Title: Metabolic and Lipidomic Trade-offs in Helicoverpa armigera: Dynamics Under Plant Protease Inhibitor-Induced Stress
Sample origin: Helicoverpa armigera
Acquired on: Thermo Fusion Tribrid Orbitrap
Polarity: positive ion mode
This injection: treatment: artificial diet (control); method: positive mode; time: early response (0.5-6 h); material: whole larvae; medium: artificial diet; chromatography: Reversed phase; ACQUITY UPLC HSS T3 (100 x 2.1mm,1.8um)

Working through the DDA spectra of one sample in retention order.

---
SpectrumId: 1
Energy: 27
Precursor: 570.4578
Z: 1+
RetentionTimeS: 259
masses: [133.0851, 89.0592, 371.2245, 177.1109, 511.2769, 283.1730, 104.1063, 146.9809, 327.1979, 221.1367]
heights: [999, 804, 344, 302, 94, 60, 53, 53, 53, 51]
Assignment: Ion C29H64NO9+, likely [M+NH4]+ of C29H60O9; structure open. Class: Organooxygen compounds. Estimated probability 0.93.
Peaks: m/z 371.2245 C16H35O9+ | m/z 283.1730 C12H27O7+ | m/z 221.1367 C10H21O5+ | m/z 177.1109 C8H17O4+ | m/z 133.0851 C6H13O3+ | m/z 89.0592 C4H9O2+
Structure candidates for C29H60O9 [M+NH4]+, most likely first: CCCCCCCCCCCC(C)OCCOCCOCCOCCOCCOCCOCCOCCO: 0.26 | CCCCCCCCCCCCCOCCOCCOCCOCCOCCOCCOCCOCCO: 0.14 | CCCCCCCCCCC(CC)OCCOCCOCCOCCOCCOCCOCCOCCO (in silico): 0.04 | CCCCCCC(CCCCCC)OCCOCCOCCOCCOCCOCCOCCOCCO (in silico): 0.03 | not listed: 0.53

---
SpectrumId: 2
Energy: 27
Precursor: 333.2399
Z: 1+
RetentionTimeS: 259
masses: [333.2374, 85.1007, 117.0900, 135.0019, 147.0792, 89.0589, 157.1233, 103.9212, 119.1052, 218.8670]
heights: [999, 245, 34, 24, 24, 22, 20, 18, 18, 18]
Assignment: Ion formula C19H34NaO3+; adduct and structure open. Another ion of the same compound would help confirm this. Estimated probability 0.97.
Peaks: m/z 333.2374 C19H34NaO3+ (precursor) | m/z 147.0792 C10H11O+ | m/z 119.1052 C6H15O2+ | m/z 117.0900 C6H13O2+ | m/z 85.1007 C6H13+

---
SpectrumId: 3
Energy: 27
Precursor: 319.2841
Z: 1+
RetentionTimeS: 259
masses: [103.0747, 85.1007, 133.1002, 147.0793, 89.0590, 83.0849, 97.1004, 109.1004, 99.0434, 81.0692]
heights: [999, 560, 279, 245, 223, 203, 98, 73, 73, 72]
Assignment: Ion C18H39O4+, likely [M+H]+ of C18H38O4; structure open. Class: Organooxygen compounds. Estimated probability 0.91.
Peaks: m/z 133.1002 C10H13+ | m/z 109.1004 C8H13+ | m/z 103.0747 C5H11O2+ | m/z 99.0434 C5H7O2+ | m/z 97.1004 C7H13+ | m/z 85.1007 C6H13+ | m/z 83.0849 C6H11+ | m/z 81.0692 C6H9+
Structure candidates for C18H38O4 [M+H]+, most likely first: 1-[2-[2-(2-methoxyethoxy)ethoxy]ethoxy]undecane, CCCCCCCCCCCOCCOCCOCCOC: 0.11 | not listed: 0.89
